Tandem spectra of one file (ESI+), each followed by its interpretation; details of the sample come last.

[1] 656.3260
peak_list = {116.0698: 36, 157.0965: (99, "C7H13N2O2+"), 183.1476: 44, 185.0919: (85, "C8H13N2O3+"), 185.1636: 46, 199.1067: (25, "C9H15N2O3+"), 211.1433: (33, "C11H19N2O2+"), 213.1225: (45, "C10H17N2O3+"), 213.1587: (28, "C11H21N2O2+"), 215.1384: (38, "C10H19N2O3+"), 227.1024: 41, 244.0928: 50, 244.1267: 87, 332.1433: 40, 385.2046: 29, 391.1449: 30, 411.1850: 46, 413.1980: 27, 472.2397: 27, 524.2694: 48, 569.2908: (37, "C25H41N6O9+"), 656.3260: (100, "C28H46N7O11+ (precursor)")}
-> Ion C28H46N7O11+, likely [M+H]+ of C28H45N7O11; structure open. Likely class: Polypeptides. Confidence 0.94. Eluted at 2.3 min.
Ranked candidates for C28H45N7O11 [M+H]+: CCC(C)C(NC(=O)C(CCC(=O)O)NC(=O)C1CCCN1C(=O)C1CCCN1C(=O)C(N)CO)C(=O)NC(CC(N)=O)C(=O)O: 0.28; not listed: 0.72

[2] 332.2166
peak_list = {86.0968: (73, "C5H12N+"), 110.0711: (30, "C5H8N3+"), 116.0711: (15, "C5H10NO2+"), 118.0854: (49, "C5H12NO2+"), 120.0811: (17, "C8H10N+"), 125.1068: (20, "C7H13N2+"), 128.1068: (17, "C7H14NO+"), 142.1216: (45, "C8H16NO+"), 143.1268: 18, 157.0730: 16, 170.0704: (33, "C10H8N3+"), 173.1280: (100, "C8H17N2O2+"), 175.0854: (24, "C10H11N2O+"), 175.1231: (16, "C11H15N2+"), 187.1434: (51, "C9H19N2O2+"), 201.1238: (31, "C9H17N2O3+"), 215.1374: (27, "C10H19N2O3+"), 219.1341: (96, "C9H19N2O4+"), 221.1037: 21, 249.0961: 26, 263.1384: 41, 306.1174: 15}
-> Ion C15H30N3O5+, likely [M+H]+ of C15H29N3O5; structure open. Confidence 0.95. Eluted at 2.5 min.
Ranked candidates for C15H29N3O5 [M+H]+: Leu-Thr-Val, CC(C)CC(N)C(=O)NC(C(=O)NC(C(=O)O)C(C)C)C(C)O: 0.07; Ile-Thr-Val, CCC(C)C(N)C(=O)NC(C(=O)NC(C(=O)O)C(C)C)C(C)O: 0.05; not listed: 0.88

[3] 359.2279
peak_list = {84.0437: (25, "C4H6NO+"), 86.0967: (48, "C5H12N+"), 110.0722: (28, "C5H8N3+"), 116.0693: 17, 118.0859: (41, "C5H12NO2+"), 129.1024: (16, "C6H13N2O+"), 131.1190: (24, "C6H15N2O+"), 132.1010: (15, "C6H14NO2+"), 156.0769: (24, "C6H10N3O2+"), 181.0614: (41, "C8H9N2O3+"), 182.1294: (16, "C9H16N3O+"), 183.1124: (100, "C9H15N2O2+"), 197.1270: (16, "C10H17N2O2+"), 201.1237: (37, "C9H17N2O3+"), 208.0959: 15, 213.1226: (26, "C10H17N2O3+"), 215.1385: (24, "C10H19N2O3+"), 228.1339: (93, "C10H18N3O3+"), 229.1185: (57, "C10H17N2O4+"), 242.1485: (17, "C11H20N3O3+"), 243.1331: (19, "C11H19N2O4+"), 246.1433: (21, "C10H20N3O4+")}
-> Ion C16H31N4O5+, likely [M+H]+ of C16H30N4O5; structure open. Confidence 0.92. Eluted at 2.6 min.
Ranked candidates for C16H30N4O5 [M+H]+: Ile-Gln-Val, CCC(C)C(N)C(=O)NC(CCC(N)=O)C(=O)NC(C(=O)O)C(C)C: 0.18; Leu-Gln-Val, CC(C)CC(N)C(=O)NC(CCC(N)=O)C(=O)NC(C(=O)O)C(C)C: 0.09; not listed: 0.73

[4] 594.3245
peak_list = {127.0858: (7, "C6H11N2O+"), 155.0818: (76, "C7H11N2O2+"), 156.0831: 8, 183.1492: (59, "C10H19N2O+"), 184.1524: 7, 211.1444: (6, "C11H19N2O2+"), 213.0867: 8, 217.1181: 15, 224.1395: (6, "C11H18N3O2+"), 229.1541: (14, "C11H21N2O3+"), 230.1135: 71, 231.1165: 7, 240.1702: (19, "C12H22N3O2+"), 252.1341: (46, "C12H18N3O3+"), 253.1362: 8, 268.1639: 7, 314.1708: 16, 337.2233: 100, 338.2263: 18, 365.2184: 47, 366.2209: 12, 594.3243: (41, "C27H44N7O8+ (precursor)")}
-> Ion C27H44N7O8+, likely [M+H]+ of C27H43N7O8; structure open. Confidence 1.00. Eluted at 2.7 min.
Ranked candidates for C27H43N7O8 [M+H]+: CCC(C)C(NC(=O)C1CCCN1C(=O)CNC(=O)C1CCCN1)C(=O)N1CCCC1C(=O)NC(CC(N)=O)C(=O)O: 0.43; not listed: 0.57

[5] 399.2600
peak_list = {84.0450: 4, 110.0729: 3, 127.0862: (5, "C6H11N2O+"), 127.1224: 3, 129.1021: 4, 139.0862: (8, "C7H11N2O+"), 141.0659: (5, "C6H9N2O2+"), 143.1177: (12, "C7H15N2O+"), 155.0815: (5, "C7H11N2O2+"), 167.0824: 4, 169.0601: (9, "C7H9N2O3+"), 183.0766: (11, "C8H11N2O3+"), 183.1110: 4, 183.1491: (29, "C10H19N2O+"), 211.1433: 3, 215.1392: (9, "C10H19N2O3+"), 229.1551: (100, "C11H21N2O3+"), 230.1578: 13, 238.1192: (4, "C11H16N3O3+"), 266.1140: 19, 267.1144: 3, 351.2030: (7, "C17H27N4O4+")}
-> Ion C19H35N4O5+, likely [M+H]+ of C19H34N4O5; structure open. Confidence 0.95. Eluted at 2.9 min.
Ranked candidates for C19H34N4O5 [M+H]+: CCC(C)C(NC(=O)C1CCCN1C(=O)C(NC(=O)C(C)N)C(C)C)C(=O)O: 0.10; not listed: 0.90

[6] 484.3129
peak_list = {86.0976: (6, "C5H12N+"), 127.0868: (44, "C6H11N2O+"), 128.0891: 4, 155.0818: (59, "C7H11N2O2+"), 156.0837: 5, 167.0808: 4, 169.1332: (8, "C9H17N2O+"), 181.0970: 4, 183.1490: (4, "C10H19N2O+"), 185.1650: (28, "C10H21N2O+"), 186.1698: 4, 213.1593: (14, "C11H21N2O2+"), 215.1392: (100, "C10H19N2O3+"), 216.1418: 14, 226.1541: (7, "C11H20N3O2+"), 244.1662: 4, 254.1479: 7, 255.1330: 9, 272.1600: (58, "C12H22N3O4+"), 273.1617: 9, 385.2451: (5, "C18H33N4O5+"), 395.2292: (5, "C19H31N4O5+")}
-> Ion C23H42N5O6+, likely [M+H]+ of C23H41N5O6; structure open. Likely class: Polypeptides. Confidence 0.96. Eluted at 3.1 min.
Ranked candidates for C23H41N5O6 [M+H]+: CC(C)CC(NC(=O)C(N)C(C)C)C(=O)NCC(=O)N1CCCC1C(=O)NC(C(=O)O)C(C)C: 0.47; CCC(C)C(NC(=O)C(N)C(C)C)C(=O)NCC(=O)N1CCCC1C(=O)NC(C(=O)O)C(C)C (in silico): 0.04; CCC(C)C(N)C(=O)NC(C(=O)NCC(=O)N1CCCC1C(=O)NC(C(=O)O)C(C)C)C(C)C (in silico): 0.04; not listed: 0.45

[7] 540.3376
peak_list = {86.0967: (8, "C5H12N+"), 126.0544: (14, "C6H8NO2+"), 167.1172: (7, "C9H15N2O+"), 183.1488: (59, "C10H19N2O+"), 184.1516: 7, 187.1074: (5, "C8H15N2O3+"), 195.1124: (10, "C10H15N2O2+"), 211.1435: (55, "C11H19N2O2+"), 212.1459: 7, 215.1381: (11, "C10H19N2O3+"), 229.1544: (10, "C11H21N2O3+"), 233.1487: (8, "C10H21N2O4+"), 308.1957: 18, 312.1894: 10, 326.2059: 5, 330.2013: 36, 331.2050: 5, 421.2784: 5, 427.2548: 100, 428.2561: 28, 429.2609: 5, 540.3375: (13, "C26H46N5O7+ (precursor)")}
-> Ion C26H46N5O7+, likely [M+H]+ of C26H45N5O7; structure open. Likely class: Polypeptides. Confidence 0.96. Eluted at 3.2 min.
Ranked candidates for C26H45N5O7 [M+H]+: CCC(C)C(N)C(=O)N1CCCC1C(=O)N1CCCC1C(=O)NC(CC(C)C)C(=O)NC(C(=O)O)C(C)O: 0.46; CCC(C)C(N)C(=O)N1CCCC1C(=O)N1CCCC1C(=O)NC(C(=O)NC(C(=O)O)C(C)O)C(C)CC (in silico): 0.04; CC(C)CC(N)C(=O)N1CCCC1C(=O)N1CCCC1C(=O)NC(CC(C)C)C(=O)NC(C(=O)O)C(C)O (in silico): 0.03; not listed: 0.47

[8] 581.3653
peak_list = {110.0712: (19, "C5H8N3+"), 116.0695: 16, 127.0860: (13, "C6H11N2O+"), 129.1014: (11, "C6H13N2O+"), 155.0819: (24, "C7H11N2O2+"), 169.1332: (100, "C9H17N2O+"), 183.1506: (15, "C10H19N2O+"), 197.1284: (87, "C10H17N2O2+"), 198.1302: 13, 215.1395: (84, "C10H19N2O3+"), 216.1422: 11, 217.1284: (13, "C8H17N4O3+"), 226.1541: (13, "C11H20N3O2+"), 229.1541: (23, "C11H21N2O3+"), 244.1272: 14, 254.1501: (14, "C12H20N3O3+"), 272.1604: (35, "C12H22N3O4+"), 310.2122: 27, 326.2084: 12, 367.2313: 19, 385.2414: 13, 581.3647: (43, "C28H49N6O7+ (precursor)")}
-> Ion C28H49N6O7+, likely [M+H]+ of C28H48N6O7; structure open. Likely class: Polypeptides. Confidence 0.96. Eluted at 3.4 min.
Ranked candidates for C28H48N6O7 [M+H]+: CC(C)CC(NC(=O)C(NC(=O)C1CCCN1)C(C)C)C(=O)NCC(=O)N1CCCC1C(=O)NC(C(=O)O)C(C)C: 0.19; not listed: 0.81

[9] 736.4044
peak_list = {116.0705: (7, "C5H10NO2+"), 132.0809: (19, "C9H10N+"), 183.1487: (15, "C10H19N2O+"), 201.1383: (59, "C13H17N2+"), 202.1416: 8, 211.1436: (17, "C11H19N2O2+"), 213.1230: (64, "C10H17N2O3+"), 229.1339: (47, "C14H17N2O+"), 230.1352: 9, 257.1283: (100, "C15H17N2O2+"), 258.1302: 15, 264.1342: (8, "C13H18N3O3+"), 326.2070: 12, 349.2229: 19, 377.2167: 14, 411.2012: 28, 412.2051: 9, 593.3439: 22, 594.3449: 9, 621.3372: 39, 622.3395: 15, 736.4014: (51, "C38H54N7O8+ (precursor)")}
-> Ion C38H54N7O8+, likely [M+H]+ of C38H53N7O8; structure open. Confidence 0.94. Eluted at 3.9 min.

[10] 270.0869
peak_list = {107.0878: 4, 110.0676: 3, 130.0882: 3, 140.0486: (13, "C10H6N+"), 145.0585: 3, 153.0559: 3, 156.0343: 3, 156.0765: 2, 164.8151: 2, 167.0604: (100, "C11H7N2+"), 167.1789: 3, 167.9174: 3, 168.0615: 23, 169.0759: 3, 185.0704: (75, "C11H9N2O+"), 186.0744: 6, 195.0548: (8, "C12H7N2O+"), 210.0971: 4, 213.0639: (16, "C12H9N2O2+"), 224.0829: (11, "C13H10N3O+"), 225.0867: 5, 270.0839: 4}
-> Ion C14H12N3O3+, likely [M+H]+ of C14H11N3O3; structure open. Likely class: Carboxylic acids and derivatives. Confidence 0.97. Eluted at 4.6 min.
Ranked candidates for C14H11N3O3 [M+H]+: O=C(O)CNC(=O)c1cc2c(cn1)[nH]c1ccccc12 (in silico): 0.09; O=C(O)CNC(=O)c1nccc2c1[nH]c1ccccc12 (in silico): 0.08; not listed: 0.83

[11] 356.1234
peak_list = {101.0726: (9, "C4H9N2O+"), 146.0275: 9, 167.0593: (81, "C11H7N2+"), 168.0672: (11, "C8H10NO3+"), 183.0513: 14, 185.0697: (64, "C11H9N2O+"), 193.0000: 9, 194.0701: (10, "C12H8N3+"), 195.0551: (54, "C12H7N2O+"), 196.0570: 14, 211.0515: (19, "C12H7N2O2+"), 213.0653: (58, "C12H9N2O2+"), 229.0588: (13, "C12H9N2O3+"), 239.0499: 10, 264.1120: (48, "C16H14N3O+"), 265.1197: 20, 292.1067: (100, "C17H14N3O2+"), 293.1094: 15, 310.1161: (72, "C17H16N3O3+"), 313.2070: 11, 327.0173: 9, 338.1109: (11, "C18H16N3O4+")}
-> Ion C18H18N3O5+, likely [M+H]+ of C18H17N3O5; structure open. Confidence 0.89. Eluted at 5.0 min.
Ranked candidates for C18H17N3O5 [M+H]+: CC(C)C(NC(=O)c1nc(C(=O)O)cc2c1[nH]c1ccccc12)C(=O)O (in silico): 0.21; not listed: 0.79

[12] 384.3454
peak_list = {81.0696: (26, "C6H9+"), 85.1022: (22, "C6H13+"), 86.0962: (95, "C5H12N+"), 95.0855: (41, "C7H11+"), 97.0991: 31, 109.1015: (19, "C8H13+"), 111.1148: 21, 114.0910: (19, "C6H12NO+"), 121.1000: (30, "C9H13+"), 123.1174: (17, "C9H15+"), 132.1014: (84, "C6H14NO2+"), 135.1168: (48, "C10H15+"), 139.1117: (20, "C9H15O+"), 149.1328: (29, "C11H17+"), 167.1428: (20, "C11H19O+"), 177.1615: 21, 205.1959: (19, "C15H25+"), 303.3034: (19, "C22H39+"), 321.3167: (43, "C22H41O+"), 338.3384: (100, "C22H44NO+"), 339.3362: 19, 382.4360: 90}
-> Ion C23H46NO3+, likely [M+H]+ of C23H45NO3; structure open. Confidence 0.94. Eluted at 8.7 min.

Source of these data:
Source given for the study: environmental samples
MS platform: maXis
Preparation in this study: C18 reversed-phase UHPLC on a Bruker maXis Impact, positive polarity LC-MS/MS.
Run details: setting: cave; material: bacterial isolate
Title: Cave Bacteria Metabolic Profiling
